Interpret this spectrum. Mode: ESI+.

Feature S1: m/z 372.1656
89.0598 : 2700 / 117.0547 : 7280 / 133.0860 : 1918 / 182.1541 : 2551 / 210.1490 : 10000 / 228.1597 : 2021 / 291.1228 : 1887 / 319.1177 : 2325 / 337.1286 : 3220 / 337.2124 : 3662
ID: Ion formula C17H26NO8+; adduct and structure open. Estimated probability 0.99. RT = 3.8 min.
Annotated peaks: 89.0598 = C4H9O2+; 117.0547 = C5H9O3+; 133.0860 = C6H13O3+; 182.1541 = C11H20NO+; 210.1490 = C12H20NO2+; 228.1597 = C12H22NO3+; 291.1228 = C16H19O5+; 319.1177 = C17H19O6+; 337.1286 = C17H21O7+

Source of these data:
Source given for the study: Ocean Environmental Samples
Instrument: Q Exactive
Method: Q Exactive
Data set: 220420 EcoHABMBARI0421 EnvMetabOrbi
Accession: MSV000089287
